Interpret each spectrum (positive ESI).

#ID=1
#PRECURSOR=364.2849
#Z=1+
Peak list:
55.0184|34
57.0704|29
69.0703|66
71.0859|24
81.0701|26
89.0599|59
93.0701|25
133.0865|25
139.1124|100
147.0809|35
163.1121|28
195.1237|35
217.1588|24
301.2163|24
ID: Composition C22H38NO3+; not identified further. RT = 5.3 min.
Fragment ions: 55.0184 C3H3O+ | 57.0704 C4H9+ | 69.0703 C5H9+ | 71.0859 C5H11+ | 81.0701 C6H9+ | 93.0701 C7H9+ | 139.1124 C9H15O+ | 147.0809 C10H11O+ | 163.1121 C11H15O+ | 217.1588 C15H21O+ loss of C7H17NO2 | 301.2163 C20H29O2+ loss of C2H9NO

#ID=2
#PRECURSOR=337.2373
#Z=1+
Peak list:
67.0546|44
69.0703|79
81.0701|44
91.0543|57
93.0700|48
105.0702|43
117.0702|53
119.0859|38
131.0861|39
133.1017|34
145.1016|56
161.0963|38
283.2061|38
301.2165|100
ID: Likely formula C20H32O4 ([M+H]+, ion C20H33O4+). RT = 4.4 min.
Chance of each structure for C20H32O4 [M+H]+: PGB1, CCCCCC(O)C=CC1=C(CCCCCCC(=O)O)C(=O)CC1, p=0.16 | other, p=0.84
Fragment ions: 67.0546 C5H7+ | 69.0703 C5H9+ | 81.0701 C6H9+ | 91.0543 C7H7+ | 93.0700 C7H9+ | 105.0702 C8H9+ | 117.0702 C9H9+ | 119.0859 C9H11+ | 131.0861 C10H11+ | 133.1017 C10H13+ | 145.1016 C11H13+ loss of C9H20O4 | 161.0963 C11H13O+ loss of C9H20O3 | 283.2061 C20H27O+ loss of 3 H2O | 301.2165 C20H29O2+ loss of 2 H2O

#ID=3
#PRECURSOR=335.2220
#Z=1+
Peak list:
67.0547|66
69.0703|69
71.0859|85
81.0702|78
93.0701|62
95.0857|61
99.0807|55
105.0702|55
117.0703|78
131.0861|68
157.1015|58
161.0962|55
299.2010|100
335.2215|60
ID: Composition C20H31O4+; not identified further. RT = 3.9 min.
Chance of each structure for C20H32O5 [M+H-H2O]+: Thromboxane A2, CCCCCC(O)C=CC1OC2CC(O2)C1CC=CCCCC(=O)O, p=0.20 | Prostaglandin H2, CCCCCC(O)C=CC1C2CC(OO2)C1CC=CCCCC(=O)O, p=0.04 | CCCCCC(O)C1CC(C=CC=CCC=CCCCC(=O)O)OO1, p=0.04 | other, p=0.72
Fragment ions: 67.0547 C5H7+ | 69.0703 C5H9+ | 71.0859 C5H11+ | 81.0702 C6H9+ | 93.0701 C7H9+ | 95.0857 C7H11+ | 99.0807 C6H11O+ | 105.0702 C8H9+ | 117.0703 C9H9+ | 131.0861 C10H11+ | 157.1015 C12H13+ loss of C8H18O4 | 161.0962 C11H13O+ loss of C9H18O3 | 299.2010 C20H27O2+ loss of 2 H2O | 335.2215 C20H31O4+ precursor

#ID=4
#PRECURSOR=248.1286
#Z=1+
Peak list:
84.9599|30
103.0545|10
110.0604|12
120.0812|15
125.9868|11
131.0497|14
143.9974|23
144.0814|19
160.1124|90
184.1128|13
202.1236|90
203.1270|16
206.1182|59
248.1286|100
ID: Likely formula C14H17NO3 ([M+H]+, ion C14H18NO3+). RT = 3.4 min.
Chance of each structure for C14H17NO3 [M+H]+: 2-(4-oxopent-2-en-2-ylamino)-3-phenylpropanoic acid, CC(=O)C=C(C)NC(Cc1ccccc1)C(=O)O, p=0.44 | other, p=0.56
Fragment ions: 103.0545 C8H7+ loss of C6H11NO3 | 110.0604 C6H8NO+ loss of C8H10O2 | 120.0812 C8H10N+ loss of C6H8O3 | 131.0497 C9H7O+ loss of C5H11NO2 | 144.0814 C10H10N+ loss of C4H8O3 | 160.1124 C11H14N+ loss of C3H4O3 | 184.1128 C13H14N+ loss of CH2O2 + H2O | 202.1236 C13H16NO+ loss of CH2O2 | 206.1182 C12H16NO2+ loss of C2H2O | 248.1286 C14H18NO3+ precursor

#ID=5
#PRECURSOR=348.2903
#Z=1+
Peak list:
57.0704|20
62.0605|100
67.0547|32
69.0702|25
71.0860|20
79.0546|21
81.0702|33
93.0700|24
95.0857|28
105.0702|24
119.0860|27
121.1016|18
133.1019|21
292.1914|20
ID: Level 3: NAE 20:4 | C22H37NO2 | [M+H]+. RT = 5.4 min.
Fragment ions: 57.0704 C4H9+ | 62.0605 C2H8NO+ | 67.0547 C5H7+ | 69.0702 C5H9+ | 71.0860 C5H11+ | 79.0546 C6H7+ | 81.0702 C6H9+ | 93.0700 C7H9+ | 95.0857 C7H11+ | 105.0702 C8H9+ | 119.0860 C9H11+ | 121.1016 C9H13+ | 133.1019 C10H13+

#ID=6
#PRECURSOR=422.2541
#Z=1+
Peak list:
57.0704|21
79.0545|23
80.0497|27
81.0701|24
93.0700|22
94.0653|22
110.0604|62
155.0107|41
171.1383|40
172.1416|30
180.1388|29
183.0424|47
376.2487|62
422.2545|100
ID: Composition C23H36NO6+; not identified further. RT = 5.6 min.
Fragment ions: 57.0704 C4H9+ | 79.0545 C6H7+ | 80.0497 C5H6N+ | 81.0701 C6H9+ | 93.0700 C7H9+ | 94.0653 C6H8N+ | 110.0604 C6H8NO+ | 171.1383 C10H19O2+ | 180.1388 C11H18NO+ | 376.2487 C22H34NO4+ loss of CH2O2 | 422.2545 C23H36NO6+ precursor

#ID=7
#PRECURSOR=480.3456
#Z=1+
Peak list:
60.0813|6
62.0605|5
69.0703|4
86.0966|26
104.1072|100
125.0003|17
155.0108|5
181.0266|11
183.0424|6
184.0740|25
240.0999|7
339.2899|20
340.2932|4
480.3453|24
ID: Composition C24H51NO6P+; not identified further. RT = 5.2 min.
Fragment ions: 60.0813 C3H10N+ | 62.0605 C2H8NO+ | 86.0966 C5H12N+ | 104.1072 C5H14NO+ | 125.0003 C2H6O4P+ | 155.0108 C3H8O5P+ | 181.0266 C5H10O5P+ | 183.0424 C5H12O5P+ | 184.0740 C5H15NO4P+ | 240.0999 C8H19NO5P+ | 339.2899 C21H39O3+ loss of C3H12NO3P | 480.3453 C24H51NO6P+ precursor

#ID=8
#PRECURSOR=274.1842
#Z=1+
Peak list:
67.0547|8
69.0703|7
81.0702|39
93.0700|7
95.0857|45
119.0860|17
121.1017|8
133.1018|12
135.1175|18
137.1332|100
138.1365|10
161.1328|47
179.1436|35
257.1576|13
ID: Composition C14H28NO2S+; not identified further. RT = 3.8 min.
Fragment ions: 67.0547 C5H7+ | 69.0703 C5H9+ | 81.0702 C6H9+ loss of C8H19NO2S | 93.0700 C7H9+ loss of C7H19NO2S | 95.0857 C7H11+ loss of C7H17NO2S | 119.0860 C9H11+ loss of C5H17NO2S | 121.1017 C9H13+ loss of C5H15NO2S | 133.1018 C10H13+ loss of C4H15NO2S | 135.1175 C10H15+ loss of C4H13NO2S | 137.1332 C10H17+ loss of C4H11NO2S | 161.1328 C12H17+ loss of C2H11NO2S | 179.1436 C12H19O+ loss of C2H9NOS | 257.1576 C14H25O2S+ loss of NH3

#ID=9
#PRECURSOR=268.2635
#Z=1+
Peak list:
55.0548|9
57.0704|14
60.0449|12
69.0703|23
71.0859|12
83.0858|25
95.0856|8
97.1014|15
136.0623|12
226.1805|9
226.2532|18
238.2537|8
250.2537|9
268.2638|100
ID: Composition C17H34NO+; not identified further. RT = 4.7 min.
Fragment ions: 55.0548 C4H7+ | 57.0704 C4H9+ | 60.0449 C2H6NO+ | 69.0703 C5H9+ loss of C12H25NO | 71.0859 C5H11+ loss of C12H23NO | 83.0858 C6H11+ loss of C11H23NO | 95.0856 C7H11+ loss of C10H23NO | 97.1014 C7H13+ loss of C10H21NO | 226.2532 C15H32N+ loss of C2H2O | 238.2537 C16H32N+ loss of CH2O | 250.2537 C17H32N+ loss of H2O | 268.2638 C17H34NO+ precursor

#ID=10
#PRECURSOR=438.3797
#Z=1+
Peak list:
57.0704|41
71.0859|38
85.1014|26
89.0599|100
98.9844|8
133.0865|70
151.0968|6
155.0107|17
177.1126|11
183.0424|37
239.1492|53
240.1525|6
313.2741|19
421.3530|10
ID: Likely formula C23H48O6 ([M+NH4]+, ion C23H52NO6+). RT = 5.5 min.
Chance of each structure for C23H48O6 [M+NH4]+: 2-[2-[2-[2-(2-tridecoxyethoxy)ethoxy]ethoxy]ethoxy]ethanol, CCCCCCCCCCCCCOCCOCCOCCOCCOCCO, p=0.30 | other, p=0.70
Fragment ions: 57.0704 C4H9+ | 71.0859 C5H11+ | 85.1014 C6H13+ | 151.0968 C6H15O4+ | 239.1492 C10H23O6+ loss of C13H29N | 421.3530 C23H49O6+ loss of NH3

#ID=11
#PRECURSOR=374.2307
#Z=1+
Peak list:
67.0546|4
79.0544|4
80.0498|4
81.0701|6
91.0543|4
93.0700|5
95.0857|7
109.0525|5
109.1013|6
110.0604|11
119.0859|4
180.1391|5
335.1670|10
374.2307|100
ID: Composition C20H33NNaO4+; not identified further. Another ion of the same compound would help confirm this. RT = 5.7 min.
Fragment ions: 67.0546 C5H7+ | 79.0544 C6H7+ | 80.0498 C5H6N+ | 81.0701 C6H9+ | 91.0543 C7H7+ | 93.0700 C7H9+ | 95.0857 C7H11+ | 109.0525 C6H7NO+• | 109.1013 C8H13+ | 110.0604 C6H8NO+ | 119.0859 C9H11+ | 180.1391 C11H18NO+ loss of C9H15NaO3 | 374.2307 C20H33NNaO4+ precursor

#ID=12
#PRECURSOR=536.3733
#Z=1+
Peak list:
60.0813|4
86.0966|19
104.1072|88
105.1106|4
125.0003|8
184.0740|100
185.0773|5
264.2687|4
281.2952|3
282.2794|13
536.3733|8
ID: Lipid: LPC 19:1 (C27H54NO7P, [M+H]+). RT = 5.3 min.
Fragment ions: 60.0813 C3H10N+ | 86.0966 C5H12N+ | 104.1072 C5H14NO+ | 125.0003 C2H6O4P+ | 184.0740 C5H15NO4P+ | 282.2794 C18H36NO+ | 536.3733 C27H55NO7P+ precursor

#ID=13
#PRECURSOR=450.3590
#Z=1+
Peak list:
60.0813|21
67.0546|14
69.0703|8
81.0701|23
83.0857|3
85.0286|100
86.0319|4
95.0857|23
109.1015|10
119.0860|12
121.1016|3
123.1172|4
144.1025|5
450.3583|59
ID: Composition C27H48NO4+; not identified further. Class: Fatty Acyls. RT = 5.2 min.
Fragment ions: 60.0813 C3H10N+ | 67.0546 C5H7+ | 69.0703 C5H9+ | 81.0701 C6H9+ | 85.0286 C4H5O2+ | 95.0857 C7H11+ | 109.1015 C8H13+ | 119.0860 C9H11+ | 123.1172 C9H15+ | 144.1025 C7H14NO2+ | 450.3583 C27H48NO4+ precursor

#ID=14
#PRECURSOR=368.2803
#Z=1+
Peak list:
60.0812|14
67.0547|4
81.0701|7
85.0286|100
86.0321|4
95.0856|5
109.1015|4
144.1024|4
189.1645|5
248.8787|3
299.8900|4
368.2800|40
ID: Composition C21H38NO4+; not identified further. RT = 4.6 min.
Fragment ions: 60.0812 C3H10N+ | 67.0547 C5H7+ | 81.0701 C6H9+ | 85.0286 C4H5O2+ | 95.0856 C7H11+ | 109.1015 C8H13+ | 144.1024 C7H14NO2+ | 189.1645 C14H21+ loss of C7H17NO4 | 368.2800 C21H38NO4+ precursor

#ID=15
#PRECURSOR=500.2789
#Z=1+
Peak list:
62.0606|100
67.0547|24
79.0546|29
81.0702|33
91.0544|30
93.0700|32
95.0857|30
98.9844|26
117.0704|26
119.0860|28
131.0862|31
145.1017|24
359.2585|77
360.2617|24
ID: lysophosphatidylethanolamine; LPE 20:5; C25H42NO7P; [M+H]+. RT = 4.9 min.
Fragment ions: 62.0606 C2H8NO+ | 67.0547 C5H7+ | 79.0546 C6H7+ | 81.0702 C6H9+ | 91.0544 C7H7+ | 93.0700 C7H9+ | 95.0857 C7H11+ | 98.9844 H4O4P+ | 117.0704 C9H9+ | 119.0860 C9H11+ | 131.0862 C10H11+ | 145.1017 C11H13+ | 359.2585 C23H35O3+ loss of C2H8NO4P

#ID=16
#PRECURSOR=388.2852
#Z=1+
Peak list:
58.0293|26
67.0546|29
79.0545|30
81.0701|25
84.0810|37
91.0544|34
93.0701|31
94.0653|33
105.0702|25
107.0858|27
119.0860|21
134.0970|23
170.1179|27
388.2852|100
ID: Composition C24H38NO3+; not identified further. RT = 5.6 min.
Fragment ions: 58.0293 C2H4NO+ | 67.0546 C5H7+ | 79.0545 C6H7+ | 81.0701 C6H9+ | 84.0810 C5H10N+ | 91.0544 C7H7+ | 93.0701 C7H9+ | 94.0653 C6H8N+ | 105.0702 C8H9+ | 107.0858 C8H11+ | 119.0860 C9H11+ | 134.0970 C9H12N+ | 170.1179 C9H16NO2+ | 388.2852 C24H38NO3+ precursor

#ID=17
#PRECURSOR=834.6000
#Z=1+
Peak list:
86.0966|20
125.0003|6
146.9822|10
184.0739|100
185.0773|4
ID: Lipid PC 40:6 (C48H84NO8P, [M+H]+); chains and positions are not fixed. RT = 5.6 min.
Fragment ions: 86.0966 C5H12N+ | 125.0003 C2H6O4P+ | 184.0739 C5H15NO4P+

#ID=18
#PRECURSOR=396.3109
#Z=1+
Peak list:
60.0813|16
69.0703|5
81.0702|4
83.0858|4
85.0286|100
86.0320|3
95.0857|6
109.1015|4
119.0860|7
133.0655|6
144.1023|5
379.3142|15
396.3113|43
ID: Composition C23H42NO4+; not identified further. RT = 5.0 min.
Fragment ions: 60.0813 C3H10N+ | 69.0703 C5H9+ | 85.0286 C4H5O2+ | 95.0857 C7H11+ | 119.0860 C9H11+ | 133.0655 C9H9O+ | 144.1023 C7H14NO2+ | 396.3113 C23H42NO4+ precursor

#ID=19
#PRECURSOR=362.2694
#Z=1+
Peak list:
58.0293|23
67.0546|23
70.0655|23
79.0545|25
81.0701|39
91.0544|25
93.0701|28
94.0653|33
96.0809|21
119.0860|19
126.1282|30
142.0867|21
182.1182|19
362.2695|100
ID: Composition C22H36NO3+; not identified further. RT = 5.6 min.
Fragment ions: 58.0293 C2H4NO+ | 67.0546 C5H7+ | 70.0655 C4H8N+ | 79.0545 C6H7+ | 81.0701 C6H9+ | 91.0544 C7H7+ | 93.0701 C7H9+ | 94.0653 C6H8N+ | 96.0809 C6H10N+ | 119.0860 C9H11+ | 126.1282 C8H16N+ | 142.0867 C7H12NO2+ | 182.1182 C10H16NO2+ loss of C12H20O | 362.2695 C22H36NO3+ precursor

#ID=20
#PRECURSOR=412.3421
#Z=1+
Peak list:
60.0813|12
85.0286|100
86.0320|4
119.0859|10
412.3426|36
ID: Level 3: CAR 17:1 | C24H45NO4 | [M+H]+. Double-bond position and branching are not determined. RT = 5.2 min.
Fragment ions: 60.0813 C3H10N+ | 85.0286 C4H5O2+ | 119.0859 C9H11+ | 412.3426 C24H46NO4+ precursor

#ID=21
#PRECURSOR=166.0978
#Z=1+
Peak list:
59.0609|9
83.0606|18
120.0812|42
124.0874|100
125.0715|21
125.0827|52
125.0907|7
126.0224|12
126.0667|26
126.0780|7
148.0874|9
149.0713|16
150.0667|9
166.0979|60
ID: Composition C8H12N3O+; not identified further. RT = 5.6 min.
Fragment ions: 59.0609 C2H7N2+ loss of C6H5NO | 83.0606 C4H7N2+ loss of C4H5NO | 124.0874 C6H10N3+ loss of C2H2O | 125.0715 C6H9N2O+ loss of C2H3N | 126.0667 C5H8N3O+ loss of C3H4 | 148.0874 C8H10N3+ loss of H2O | 149.0713 C8H9N2O+ loss of NH3 | 150.0667 C7H8N3O+ loss of CH4 | 166.0979 C8H12N3O+ precursor

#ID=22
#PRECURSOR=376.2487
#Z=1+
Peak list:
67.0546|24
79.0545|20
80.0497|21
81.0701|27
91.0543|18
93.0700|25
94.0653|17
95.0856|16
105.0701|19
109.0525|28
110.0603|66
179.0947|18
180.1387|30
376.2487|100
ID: Composition C22H34NO4+; not identified further. RT = 5.6 min.
Fragment ions: 67.0546 C5H7+ | 79.0545 C6H7+ | 80.0497 C5H6N+ | 81.0701 C6H9+ | 91.0543 C7H7+ | 93.0700 C7H9+ | 94.0653 C6H8N+ | 95.0856 C7H11+ | 105.0701 C8H9+ | 109.0525 C6H7NO+• | 110.0603 C6H8NO+ | 179.0947 C10H13NO2+• | 180.1387 C11H18NO+ loss of C11H16O3 | 376.2487 C22H34NO4+ precursor

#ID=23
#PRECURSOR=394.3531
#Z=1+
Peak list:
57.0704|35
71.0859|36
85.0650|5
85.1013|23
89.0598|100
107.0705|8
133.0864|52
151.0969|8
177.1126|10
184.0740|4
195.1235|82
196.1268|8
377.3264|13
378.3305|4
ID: Likely formula C21H44O5 ([M+NH4]+, ion C21H48NO5+). RT = 5.5 min.
Chance of each structure for C21H44O5 [M+NH4]+: 2-[2-[2-(2-tridecoxyethoxy)ethoxy]ethoxy]ethanol, CCCCCCCCCCCCCOCCOCCOCCOCCO, p=0.30 | 2-[2-[2-[2-(11-methyldodecoxy)ethoxy]ethoxy]ethoxy]ethanol, CC(C)CCCCCCCCCCOCCOCCOCCOCCO, p=0.05 | other, p=0.65
Fragment ions: 57.0704 C4H9+ | 71.0859 C5H11+ | 85.0650 C5H9O+ | 85.1013 C6H13+ | 107.0705 C4H11O3+ | 151.0969 C6H15O4+ | 195.1235 C8H19O5+ loss of C13H29N | 377.3264 C21H45O5+ loss of NH3

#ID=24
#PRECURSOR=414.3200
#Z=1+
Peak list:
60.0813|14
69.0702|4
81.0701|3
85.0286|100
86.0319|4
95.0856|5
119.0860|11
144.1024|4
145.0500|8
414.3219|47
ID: Likely formula C23H43NO5 ([M+H]+, ion C23H44NO5+). RT = 4.7 min.
Fragment ions: 60.0813 C3H10N+ | 85.0286 C4H5O2+ | 95.0856 C7H11+ | 119.0860 C9H11+ | 145.0500 C6H9O4+ | 414.3219 C23H44NO5+ precursor

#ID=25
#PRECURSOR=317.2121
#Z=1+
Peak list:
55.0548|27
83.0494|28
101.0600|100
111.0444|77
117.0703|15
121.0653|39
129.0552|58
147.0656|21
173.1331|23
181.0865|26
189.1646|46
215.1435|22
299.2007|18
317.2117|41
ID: Composition C20H29O3+; not identified further. RT = 3.3 min.
Fragment ions: 55.0548 C4H7+ | 83.0494 C5H7O+ | 101.0600 C5H9O2+ | 111.0444 C6H7O2+ | 117.0703 C9H9+ | 121.0653 C8H9O+ loss of C12H20O2 | 129.0552 C6H9O3+ loss of C14H20 | 173.1331 C13H17+ loss of C7H12O3 | 181.0865 C10H13O3+ loss of C10H16 | 189.1646 C14H21+ loss of C6H8O3 | 215.1435 C15H19O+ loss of C5H10O2 | 299.2007 C20H27O2+ loss of H2O | 317.2117 C20H29O3+ precursor

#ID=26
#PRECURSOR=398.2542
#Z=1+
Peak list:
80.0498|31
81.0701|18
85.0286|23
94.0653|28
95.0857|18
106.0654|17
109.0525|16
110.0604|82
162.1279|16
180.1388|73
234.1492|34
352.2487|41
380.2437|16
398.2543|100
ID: Composition C21H36NO6+; not identified further. RT = 5.7 min.
Fragment ions: 80.0498 C5H6N+ | 81.0701 C6H9+ | 85.0286 C4H5O2+ | 94.0653 C6H8N+ | 95.0857 C7H11+ | 106.0654 C7H8N+ | 109.0525 C6H7NO+• | 110.0604 C6H8NO+ | 162.1279 C11H16N+ | 180.1388 C11H18NO+ | 234.1492 C14H20NO2+ loss of C7H16O4 | 352.2487 C20H34NO4+ loss of CH2O2 | 380.2437 C21H34NO5+ loss of H2O | 398.2543 C21H36NO6+ precursor

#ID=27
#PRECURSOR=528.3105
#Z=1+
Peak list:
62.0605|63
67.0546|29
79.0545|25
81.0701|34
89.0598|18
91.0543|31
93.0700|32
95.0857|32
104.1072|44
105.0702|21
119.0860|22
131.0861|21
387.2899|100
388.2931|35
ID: Composition C27H47NO7P+; not identified further. RT = 5.1 min.
Fragment ions: 62.0605 C2H8NO+ | 67.0546 C5H7+ | 79.0545 C6H7+ | 81.0701 C6H9+ | 91.0543 C7H7+ | 93.0700 C7H9+ | 95.0857 C7H11+ | 104.1072 C5H14NO+ | 105.0702 C8H9+ | 119.0860 C9H11+ | 131.0861 C10H11+ | 387.2899 C25H39O3+ loss of C2H8NO4P

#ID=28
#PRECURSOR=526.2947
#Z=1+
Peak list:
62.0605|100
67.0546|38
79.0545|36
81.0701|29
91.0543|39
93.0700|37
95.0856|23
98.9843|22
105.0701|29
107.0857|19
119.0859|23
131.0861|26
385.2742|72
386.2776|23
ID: lysophosphatidylethanolamine; LPE 22:6; C27H44NO7P; [M+H]+. RT = 5.0 min.
Fragment ions: 62.0605 C2H8NO+ | 67.0546 C5H7+ | 79.0545 C6H7+ | 81.0701 C6H9+ | 91.0543 C7H7+ | 93.0700 C7H9+ | 95.0856 C7H11+ | 98.9843 H4O4P+ | 105.0701 C8H9+ | 107.0857 C8H11+ | 119.0859 C9H11+ | 131.0861 C10H11+ | 385.2742 C25H37O3+ loss of C2H8NO4P

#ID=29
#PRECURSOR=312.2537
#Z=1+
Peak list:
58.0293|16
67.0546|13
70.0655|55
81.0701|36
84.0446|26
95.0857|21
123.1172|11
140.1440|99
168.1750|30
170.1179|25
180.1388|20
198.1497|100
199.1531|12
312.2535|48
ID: Best ion formula, uncertain: C18H34NO3+. RT = 5.6 min.
Fragment ions: 58.0293 C2H4NO+ | 67.0546 C5H7+ | 70.0655 C4H8N+ | 81.0701 C6H9+ | 84.0446 C4H6NO+ | 95.0857 C7H11+ | 123.1172 C9H15+ loss of C9H19NO3 | 140.1440 C9H18N+ loss of C9H16O3 | 168.1750 C11H22N+ loss of C7H12O3 | 170.1179 C9H16NO2+ loss of C9H18O | 180.1388 C11H18NO+ loss of C7H16O2 | 198.1497 C11H20NO2+ loss of C7H14O | 312.2535 C18H34NO3+ precursor

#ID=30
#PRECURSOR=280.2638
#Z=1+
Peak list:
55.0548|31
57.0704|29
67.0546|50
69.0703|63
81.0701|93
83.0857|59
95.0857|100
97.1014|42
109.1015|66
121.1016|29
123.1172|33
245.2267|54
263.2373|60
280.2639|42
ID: Composition C18H34NO+; not identified further. Possibly formed in the source. RT = 5.5 min.
Fragment ions: 55.0548 C4H7+ | 57.0704 C4H9+ | 67.0546 C5H7+ | 69.0703 C5H9+ | 81.0701 C6H9+ loss of C12H25NO | 83.0857 C6H11+ loss of C12H23NO | 95.0857 C7H11+ loss of C11H23NO | 97.1014 C7H13+ loss of C11H21NO | 109.1015 C8H13+ loss of C10H21NO | 121.1016 C9H13+ loss of C9H21NO | 123.1172 C9H15+ loss of C9H19NO | 245.2267 C18H29+ loss of H2O + NH3 | 263.2373 C18H31O+ loss of NH3 | 280.2639 C18H34NO+ precursor

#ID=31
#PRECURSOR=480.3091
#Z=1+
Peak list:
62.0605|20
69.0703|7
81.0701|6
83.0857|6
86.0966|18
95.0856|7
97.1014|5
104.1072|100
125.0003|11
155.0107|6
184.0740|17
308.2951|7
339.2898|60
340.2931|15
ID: Composition C23H47NO7P+; not identified further. RT = 5.2 min.
Fragment ions: 62.0605 C2H8NO+ | 69.0703 C5H9+ | 81.0701 C6H9+ | 83.0857 C6H11+ | 86.0966 C5H12N+ | 95.0856 C7H11+ | 97.1014 C7H13+ | 104.1072 C5H14NO+ | 125.0003 C2H6O4P+ | 155.0107 C3H8O5P+ | 184.0740 C5H15NO4P+ | 308.2951 C20H38NO+ loss of C3H9O6P | 339.2898 C21H39O3+ loss of C2H8NO4P

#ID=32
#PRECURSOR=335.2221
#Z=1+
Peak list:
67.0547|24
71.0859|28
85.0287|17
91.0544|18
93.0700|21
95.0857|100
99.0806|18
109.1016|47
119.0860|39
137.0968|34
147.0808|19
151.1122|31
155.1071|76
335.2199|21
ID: Composition C20H31O4+; not identified further. RT = 4.9 min.
Fragment ions: 67.0547 C5H7+ | 71.0859 C5H11+ | 85.0287 C4H5O2+ | 91.0544 C7H7+ | 93.0700 C7H9+ | 95.0857 C7H11+ | 99.0806 C6H11O+ | 109.1016 C8H13+ | 119.0860 C9H11+ | 137.0968 C9H13O+ loss of C11H18O3 | 147.0808 C10H11O+ loss of C10H20O3 | 151.1122 C10H15O+ loss of C10H16O3 | 155.1071 C9H15O2+ loss of C11H16O2 | 335.2199 C20H31O4+ precursor

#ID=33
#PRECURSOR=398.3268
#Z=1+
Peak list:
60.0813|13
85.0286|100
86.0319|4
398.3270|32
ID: Composition C23H44NO4+; not identified further. Class: Fatty Acyls. RT = 5.1 min.
Fragment ions: 60.0813 C3H10N+ | 85.0286 C4H5O2+ | 398.3270 C23H44NO4+ precursor

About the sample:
Organism or sample type: Mus musculus
Acquired on: Q Exactive
Study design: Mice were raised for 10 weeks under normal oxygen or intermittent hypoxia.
Run details: material: pulmonary artery
Data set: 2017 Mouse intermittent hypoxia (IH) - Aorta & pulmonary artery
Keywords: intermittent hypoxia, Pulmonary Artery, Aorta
